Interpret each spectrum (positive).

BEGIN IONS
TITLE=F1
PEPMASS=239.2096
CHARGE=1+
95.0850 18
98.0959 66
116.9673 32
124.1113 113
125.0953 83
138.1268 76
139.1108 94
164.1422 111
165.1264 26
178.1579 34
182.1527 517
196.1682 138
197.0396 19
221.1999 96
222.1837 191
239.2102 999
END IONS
Likely formula C14H26N2O ([M+H]+, ion C14H27N2O+). Estimated probability 0.72. RT 16.7 min.
Peak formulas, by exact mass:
  239.2102 = C14H27N2O+ (precursor)
  222.1837 = C14H24NO+ (loss of NH3)
  221.1999 = C14H25N2+ (loss of H2O)
  196.1682 = C12H22NO+ (loss of C2H5N)
  182.1527 = C11H20NO+ (loss of C3H7N)
  178.1579 = C12H20N+ (loss of C2H7NO)
  165.1264 = C11H17O+ (loss of C3H10N2)
  164.1422 = C11H18N+ (loss of C3H9NO)
  139.1108 = C9H15O+ (loss of C5H12N2)
  138.1268 = C9H16N+ (loss of C5H11NO)
  125.0953 = C8H13O+ (loss of C6H14N2)
  124.1113 = C8H14N+ (loss of C6H13NO)
  98.0959 = C6H12N+ (loss of C8H15NO)

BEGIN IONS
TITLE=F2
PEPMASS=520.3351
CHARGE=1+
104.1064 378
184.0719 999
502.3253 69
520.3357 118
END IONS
Lipid: LPC 18:2 (C26H50NO7P, [M+H]+). RT 17.0 min.
Peak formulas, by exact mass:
  520.3357 = C26H51NO7P+ (precursor)
  502.3253 = C26H49NO6P+ (loss of H2O)
  184.0719 = C5H15NO4P+
  104.1064 = C5H14NO+

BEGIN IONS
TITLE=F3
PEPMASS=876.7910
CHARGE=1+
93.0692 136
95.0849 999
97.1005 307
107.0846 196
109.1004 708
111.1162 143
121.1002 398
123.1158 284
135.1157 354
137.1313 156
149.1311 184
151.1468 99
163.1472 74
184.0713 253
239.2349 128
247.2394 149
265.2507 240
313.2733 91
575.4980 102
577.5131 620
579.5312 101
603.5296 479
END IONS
Level 3: TG 52:2 | C55H102O6 | [M+NH4]+. Only the total of carbons and double bonds is known. RT 3.1 min.
Peak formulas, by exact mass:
  603.5296 = C39H71O4+
  579.5312 = C37H71O4+
  577.5131 = C37H69O4+
  575.4980 = C37H67O4+
  265.2507 = C18H33O+
  247.2394 = C18H31+
  239.2349 = C16H31O+
  163.1472 = C12H19+
  151.1468 = C11H19+
  149.1311 = C11H17+
  137.1313 = C10H17+
  135.1157 = C10H15+
  123.1158 = C9H15+
  121.1002 = C9H13+
  111.1162 = C8H15+
  109.1004 = C8H13+
  107.0846 = C8H11+
  97.1005 = C7H13+
  95.0849 = C7H11+
  93.0692 = C7H9+

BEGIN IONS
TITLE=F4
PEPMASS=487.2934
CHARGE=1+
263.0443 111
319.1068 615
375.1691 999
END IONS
Likely formula C29H43O4P ([M+H]+, ion C29H44O4P+). Likely class: Organic phosphoric acids and derivatives. Estimated probability 0.94. RT 2.7 min.
Peak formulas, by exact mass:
  375.1691 = C21H28O4P+ (loss of C8H16)
  319.1068 = C17H20O4P+ (loss of C12H24)
  263.0443 = C13H12O4P+
Chance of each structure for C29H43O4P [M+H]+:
  CC(C)(C)c1cc2c(c(C(C)(C)C)c1)OP(=O)(O)Oc1c(cc(C(C)(C)C)cc1C(C)(C)C)C2 0.33
  CC(C)(C)c1ccc2c(C(C)(C)C)c1Cc1c(C(C)(C)C)ccc(c1C(C)(C)C)OP(=O)(O)O2 0.04
  COP1(=O)Oc2c(cc(C(C)(C)C)cc2C(C)(C)C)-c2cc(C(C)(C)C)cc(C(C)(C)C)c2O1 0.04
  CC(C)(C)c1cc2c(c(C(C)(C)C)c1)Cc1c(cc(C(C)(C)C)cc1C(C)(C)C)OP(=O)(O)O2 0.04
  none of these 0.55

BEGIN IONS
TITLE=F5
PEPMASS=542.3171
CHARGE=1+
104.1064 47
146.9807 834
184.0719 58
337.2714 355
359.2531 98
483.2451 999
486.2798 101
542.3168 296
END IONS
Likely formula C26H50NO7P ([M+Na]+, ion C26H50NNaO7P+). Estimated probability 0.96. RT 15.1 min.
Peak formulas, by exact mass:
  542.3168 = C26H50NNaO7P+ (precursor)
  483.2451 = C23H41NaO7P+ (loss of C3H9N)
  359.2531 = C21H36NaO3+ (loss of C5H14NO4P)
  337.2714 = C21H37O3+
  146.9807 = C2H5NaO4P+
  104.1064 = C5H14NO+

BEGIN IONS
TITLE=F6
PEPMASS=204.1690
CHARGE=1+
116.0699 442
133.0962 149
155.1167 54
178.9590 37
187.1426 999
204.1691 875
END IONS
The ion is C9H22N3O2+. Estimated probability 0.99. RT 5.2 min.
Peak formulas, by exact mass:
  204.1691 = C9H22N3O2+ (precursor)
  187.1426 = C9H19N2O2+ (loss of NH3)
  155.1167 = C8H15N2O+ (loss of CH7NO)
  133.0962 = C5H13N2O2+ (loss of C4H9N)
  116.0699 = C5H10NO2+ (loss of C4H12N2)
Chance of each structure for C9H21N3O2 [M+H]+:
  methyl N-[3-(4-aminobutylamino)propyl]carbamate, COC(=O)NCCCNCCCCN 0.10
  NCCCNCCCCNC(=O)CO (in silico) 0.03
  methyl N-[4-(3-aminopropylamino)butyl]carbamate, COC(=O)NCCCCNCCCN (in silico) 0.03
  none of these 0.84

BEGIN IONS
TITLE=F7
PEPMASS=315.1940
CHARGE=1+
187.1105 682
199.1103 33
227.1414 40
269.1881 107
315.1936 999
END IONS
1,4a-dimethyl-9-oxo-7-propan-2-yl-3,4,10,10a-tetrahydro-2H-phenanthrene-1-carboxylic acid, C20H26O3, [M+H]+, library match (level 2). SMILES CC(C)c1ccc2c(c1)C(=O)CC1C(C)(C(=O)O)CCCC21C Stereochemistry is not determined. RT 8.5 min.
Peak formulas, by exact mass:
  315.1936 = C20H27O3+ (precursor)
  269.1881 = C19H25O+ (loss of CH2O2)
  227.1414 = C16H19O+ (loss of C4H8O2)
  199.1103 = C14H15O+ (loss of C6H12O2)
  187.1105 = C13H15O+ (loss of C7H12O2)

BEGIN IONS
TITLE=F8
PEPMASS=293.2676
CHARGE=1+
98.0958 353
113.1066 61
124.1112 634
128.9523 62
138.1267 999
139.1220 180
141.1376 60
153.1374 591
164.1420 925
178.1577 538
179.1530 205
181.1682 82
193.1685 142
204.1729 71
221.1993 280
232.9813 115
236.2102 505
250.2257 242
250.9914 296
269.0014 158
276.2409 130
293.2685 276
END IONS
Likely formula C17H32N4 ([M+H]+, ion C17H33N4+). Estimated probability 0.95. RT 8.5 min.
Peak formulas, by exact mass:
  293.2685 = C17H33N4+ (precursor)
  276.2409 = C17H30N3+ (loss of NH3)
  250.2257 = C15H28N3+ (loss of C2H5N)
  236.2102 = C14H26N3+ (loss of C3H7N)
  221.1993 = C14H25N2+ (loss of C3H8N2)
  204.1729 = C14H22N+ (loss of C3H11N3)
  193.1685 = C12H21N2+ (loss of C5H12N2)
  181.1682 = C11H21N2+ (loss of C6H12N2)
  179.1530 = C11H19N2+ (loss of C6H14N2)
  178.1577 = C12H20N+ (loss of C5H13N3)
  164.1420 = C11H18N+ (loss of C6H15N3)
  153.1374 = C9H17N2+ (loss of C8H16N2)
  141.1376 = C8H17N2+ (loss of C9H16N2)
  139.1220 = C8H15N2+ (loss of C9H18N2)
  138.1267 = C9H16N+ (loss of C8H17N3)
  124.1112 = C8H14N+ (loss of C9H19N3)
  113.1066 = C6H13N2+ (loss of C11H20N2)
  98.0958 = C6H12N+ (loss of C11H21N3)

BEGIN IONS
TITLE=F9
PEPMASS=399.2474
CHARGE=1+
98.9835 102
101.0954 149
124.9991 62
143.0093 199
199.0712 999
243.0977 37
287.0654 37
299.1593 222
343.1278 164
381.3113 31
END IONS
Tentative: Tri(butoxyethyl)phosphate (C18H39O7P, [M+H]+), CCCCOCCOP(=O)(OCCOCCCC)OCCOCCCC, or a close isomer. RT 11.3 min.
Peak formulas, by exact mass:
  299.1593 = C12H28O6P+ (loss of C6H12O)
  243.0977 = C8H20O6P+ (loss of C10H20O)
  199.0712 = C6H16O5P+
  143.0093 = C2H8O5P+
  124.9991 = C2H6O4P+
  101.0954 = C6H13O+
  98.9835 = H4O4P+

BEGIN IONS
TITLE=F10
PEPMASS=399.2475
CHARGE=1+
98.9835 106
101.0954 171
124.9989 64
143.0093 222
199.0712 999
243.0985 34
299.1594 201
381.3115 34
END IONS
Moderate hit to Tri(butoxyethyl)phosphate, O=P(OCCOCCCC)(OCCOCCCC)OCCOCCCC; C18H39O7P as [M+H]+. The formula is firmer than the structure. RT 12.4 min.
Peak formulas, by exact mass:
  299.1594 = C12H28O6P+ (loss of C6H12O)
  243.0985 = C8H20O6P+ (loss of C10H20O)
  199.0712 = C6H16O5P+
  143.0093 = C2H8O5P+
  124.9989 = C2H6O4P+
  101.0954 = C6H13O+
  98.9835 = H4O4P+

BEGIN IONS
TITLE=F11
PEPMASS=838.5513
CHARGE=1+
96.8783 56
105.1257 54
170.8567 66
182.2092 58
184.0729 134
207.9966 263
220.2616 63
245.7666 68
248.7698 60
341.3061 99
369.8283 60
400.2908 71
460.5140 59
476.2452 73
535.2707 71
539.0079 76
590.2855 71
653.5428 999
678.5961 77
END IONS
Fragments are those of a phosphatidylserine. Mass fits PS 40:5, C46H80NO10P, as [M+H]+. RT 8.9 min.

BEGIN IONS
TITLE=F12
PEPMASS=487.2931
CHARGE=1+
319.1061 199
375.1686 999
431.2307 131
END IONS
Likely formula C29H43O4P ([M+H]+, ion C29H44O4P+). Likely class: Organic phosphoric acids and derivatives. Estimated probability 0.92. RT 13.0 min.
Peak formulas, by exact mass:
  431.2307 = C25H36O4P+ (loss of C4H8)
  375.1686 = C21H28O4P+ (loss of C8H16)
  319.1061 = C17H20O4P+ (loss of C12H24)
Chance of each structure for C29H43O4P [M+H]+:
  CC(C)(C)c1cc2c(c(C(C)(C)C)c1)OP(=O)(O)Oc1c(cc(C(C)(C)C)cc1C(C)(C)C)C2 0.32
  CC(C)(C)c1ccc2c(C(C)(C)C)c1Cc1c(C(C)(C)C)ccc(c1C(C)(C)C)OP(=O)(O)O2 0.04
  COP1(=O)Oc2c(cc(C(C)(C)C)cc2C(C)(C)C)-c2cc(C(C)(C)C)cc(C(C)(C)C)c2O1 0.04
  CC(C)(C)c1cc2c(c(C(C)(C)C)c1)Cc1c(cc(C(C)(C)C)cc1C(C)(C)C)OP(=O)(O)O2 0.04
  none of these 0.56

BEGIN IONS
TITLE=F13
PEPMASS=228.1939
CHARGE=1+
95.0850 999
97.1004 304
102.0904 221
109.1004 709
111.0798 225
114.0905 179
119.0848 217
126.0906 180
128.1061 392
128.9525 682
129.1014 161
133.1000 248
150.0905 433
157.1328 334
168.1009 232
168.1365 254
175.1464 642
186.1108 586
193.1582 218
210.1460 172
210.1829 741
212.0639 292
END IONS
The ion is C13H26NO2+. Estimated probability 0.98. RT 6.8 min.
Peak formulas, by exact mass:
  210.1829 = C13H24NO+ (loss of H2O)
  193.1582 = C13H21O+ (loss of H2O + NH3)
  175.1464 = C13H19+ (loss of 2 H2O + NH3)
  168.1365 = C10H18NO+ (loss of C3H8O)
  133.1000 = C10H13+ (loss of C3H13NO2)
  128.1061 = C7H14NO+ (loss of C6H12O)
  126.0906 = C7H12NO+ (loss of C6H14O)
  119.0848 = C9H11+ (loss of C4H15NO2)
  114.0905 = C6H12NO+ (loss of C7H14O)
  111.0798 = C7H11O+ (loss of C6H15NO)
  109.1004 = C8H13+ (loss of C5H13NO2)
  102.0904 = C5H12NO+ (loss of C8H14O)
  97.1004 = C7H13+ (loss of C6H13NO2)
  95.0850 = C7H11+ (loss of C6H15NO2)

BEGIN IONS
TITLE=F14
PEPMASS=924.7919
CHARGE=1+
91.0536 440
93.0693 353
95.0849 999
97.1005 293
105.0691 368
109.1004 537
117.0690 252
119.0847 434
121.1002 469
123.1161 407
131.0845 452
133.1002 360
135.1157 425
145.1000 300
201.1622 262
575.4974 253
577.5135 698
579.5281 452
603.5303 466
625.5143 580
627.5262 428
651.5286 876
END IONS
[M+NH4]+ of TG 56:6, C59H102O6 (rule-based lipid annotation). Only the total of carbons and double bonds is known. RT 2.9 min.
Peak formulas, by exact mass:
  651.5286 = C43H71O4+
  625.5143 = C41H69O4+
  603.5303 = C39H71O4+
  577.5135 = C37H69O4+
  575.4974 = C37H67O4+
  201.1622 = C15H21+
  145.1000 = C11H13+
  135.1157 = C10H15+
  133.1002 = C10H13+
  131.0845 = C10H11+
  123.1161 = C9H15+
  121.1002 = C9H13+
  119.0847 = C9H11+
  117.0690 = C9H9+
  109.1004 = C8H13+
  105.0691 = C8H9+
  97.1005 = C7H13+
  95.0849 = C7H11+
  93.0693 = C7H9+
  91.0536 = C7H7+

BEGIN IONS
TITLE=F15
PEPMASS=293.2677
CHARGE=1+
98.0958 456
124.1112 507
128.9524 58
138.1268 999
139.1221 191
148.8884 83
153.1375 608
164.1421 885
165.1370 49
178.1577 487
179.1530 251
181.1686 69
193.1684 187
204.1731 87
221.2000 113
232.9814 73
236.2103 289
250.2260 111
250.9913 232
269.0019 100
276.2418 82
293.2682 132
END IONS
Likely formula C17H32N4 ([M+H]+, ion C17H33N4+). Estimated probability 0.95. RT 10.7 min.
Peak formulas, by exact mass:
  293.2682 = C17H33N4+ (precursor)
  276.2418 = C17H30N3+ (loss of NH3)
  250.2260 = C15H28N3+ (loss of C2H5N)
  236.2103 = C14H26N3+ (loss of C3H7N)
  221.2000 = C14H25N2+ (loss of C3H8N2)
  204.1731 = C14H22N+ (loss of C3H11N3)
  193.1684 = C12H21N2+ (loss of C5H12N2)
  181.1686 = C11H21N2+ (loss of C6H12N2)
  179.1530 = C11H19N2+ (loss of C6H14N2)
  178.1577 = C12H20N+ (loss of C5H13N3)
  165.1370 = C10H17N2+ (loss of C7H16N2)
  164.1421 = C11H18N+ (loss of C6H15N3)
  153.1375 = C9H17N2+ (loss of C8H16N2)
  139.1221 = C8H15N2+ (loss of C9H18N2)
  138.1268 = C9H16N+ (loss of C8H17N3)
  124.1112 = C8H14N+ (loss of C9H19N3)
  98.0958 = C6H12N+ (loss of C11H21N3)

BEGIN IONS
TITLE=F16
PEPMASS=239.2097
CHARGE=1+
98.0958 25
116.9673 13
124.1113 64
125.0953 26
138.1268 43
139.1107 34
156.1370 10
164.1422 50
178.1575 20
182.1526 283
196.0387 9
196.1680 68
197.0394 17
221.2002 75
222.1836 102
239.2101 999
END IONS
Likely formula C14H26N2O ([M+H]+, ion C14H27N2O+). Estimated probability 0.72. RT 12.6 min.
Peak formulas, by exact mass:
  239.2101 = C14H27N2O+ (precursor)
  222.1836 = C14H24NO+ (loss of NH3)
  221.2002 = C14H25N2+ (loss of H2O)
  196.1680 = C12H22NO+ (loss of C2H5N)
  182.1526 = C11H20NO+ (loss of C3H7N)
  178.1575 = C12H20N+ (loss of C2H7NO)
  164.1422 = C11H18N+ (loss of C3H9NO)
  139.1107 = C9H15O+ (loss of C5H12N2)
  138.1268 = C9H16N+ (loss of C5H11NO)
  125.0953 = C8H13O+ (loss of C6H14N2)
  124.1113 = C8H14N+ (loss of C6H13NO)
  98.0958 = C6H12N+ (loss of C8H15NO)

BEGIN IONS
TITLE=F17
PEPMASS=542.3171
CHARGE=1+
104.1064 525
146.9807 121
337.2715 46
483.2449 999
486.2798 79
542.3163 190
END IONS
Likely formula C26H50NO7P ([M+Na]+, ion C26H50NNaO7P+). Estimated probability 0.98. RT 16.1 min.
Peak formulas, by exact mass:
  542.3163 = C26H50NNaO7P+ (precursor)
  483.2449 = C23H41NaO7P+ (loss of C3H9N)
  337.2715 = C21H37O3+
  146.9807 = C2H5NaO4P+
  104.1064 = C5H14NO+

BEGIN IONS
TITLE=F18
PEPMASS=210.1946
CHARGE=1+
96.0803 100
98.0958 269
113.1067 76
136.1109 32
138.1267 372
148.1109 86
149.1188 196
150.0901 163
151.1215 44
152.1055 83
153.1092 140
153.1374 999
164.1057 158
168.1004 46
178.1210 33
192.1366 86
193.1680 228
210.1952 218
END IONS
Likely formula C12H23N3 ([M+H]+, ion C12H24N3+). Estimated probability 0.84. RT 14.8 min.
Peak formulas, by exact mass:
  210.1952 = C12H24N3+ (precursor)
  193.1680 = C12H21N2+ (loss of NH3)
  153.1374 = C9H17N2+ (loss of C3H7N)
  149.1188 = C10H15N+•
  138.1267 = C9H16N+ (loss of C3H8N2)
  113.1067 = C6H13N2+ (loss of C6H11N)
  98.0958 = C6H12N+ (loss of C6H12N2)
  96.0803 = C6H10N+ (loss of C6H14N2)

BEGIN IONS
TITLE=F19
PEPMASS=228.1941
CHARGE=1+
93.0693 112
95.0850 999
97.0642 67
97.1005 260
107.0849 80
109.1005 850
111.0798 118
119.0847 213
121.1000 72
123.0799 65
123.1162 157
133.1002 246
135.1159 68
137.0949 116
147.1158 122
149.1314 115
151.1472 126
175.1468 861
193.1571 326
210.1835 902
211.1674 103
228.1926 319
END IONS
The ion is C13H26NO2+. Estimated probability 1.00. RT 5.7 min.
Peak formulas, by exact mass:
  228.1926 = C13H26NO2+ (precursor)
  211.1674 = C13H23O2+ (loss of NH3)
  210.1835 = C13H24NO+ (loss of H2O)
  193.1571 = C13H21O+ (loss of H2O + NH3)
  175.1468 = C13H19+ (loss of 2 H2O + NH3)
  151.1472 = C11H19+ (loss of C2H7NO2)
  149.1314 = C11H17+ (loss of C2H9NO2)
  147.1158 = C11H15+ (loss of C2H11NO2)
  135.1159 = C10H15+ (loss of C3H11NO2)
  133.1002 = C10H13+ (loss of C3H13NO2)
  123.1162 = C9H15+ (loss of C4H11NO2)
  123.0799 = C8H11O+ (loss of C5H15NO)
  121.1000 = C9H13+ (loss of C4H13NO2)
  119.0847 = C9H11+ (loss of C4H15NO2)
  111.0798 = C7H11O+ (loss of C6H15NO)
  109.1005 = C8H13+ (loss of C5H13NO2)
  107.0849 = C8H11+ (loss of C5H15NO2)
  97.1005 = C7H13+ (loss of C6H13NO2)
  97.0642 = C6H9O+ (loss of C7H17NO)
  95.0850 = C7H11+ (loss of C6H15NO2)
  93.0693 = C7H9+ (loss of C6H17NO2)

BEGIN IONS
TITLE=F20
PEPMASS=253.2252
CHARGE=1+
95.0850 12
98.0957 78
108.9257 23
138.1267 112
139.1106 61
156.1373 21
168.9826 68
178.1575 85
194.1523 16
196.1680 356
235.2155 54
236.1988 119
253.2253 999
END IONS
The ion is C15H29N2O+. Estimated probability 0.99. RT 11.0 min.
Peak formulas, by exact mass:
  253.2253 = C15H29N2O+ (precursor)
  236.1988 = C15H26NO+ (loss of NH3)
  235.2155 = C15H27N2+ (loss of H2O)
  196.1680 = C12H22NO+ (loss of C3H7N)
  194.1523 = C12H20NO+ (loss of C3H9N)
  178.1575 = C12H20N+ (loss of C3H9NO)
  156.1373 = C9H18NO+ (loss of C6H11N)
  139.1106 = C9H15O+ (loss of C6H14N2)
  138.1267 = C9H16N+ (loss of C6H13NO)
  98.0957 = C6H12N+ (loss of C9H17NO)

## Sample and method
Source: Mus musculus
Study design: Lipidomics of mouse lungs during normal postnatal development, comparing post-natal day 7, day 14 and adult animals. Lipid fractions from a modified Folch extraction were analysed by LC-MS/MS.
Method: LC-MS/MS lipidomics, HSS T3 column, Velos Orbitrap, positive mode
Material: lung
Strain: C57BL/6J
Title: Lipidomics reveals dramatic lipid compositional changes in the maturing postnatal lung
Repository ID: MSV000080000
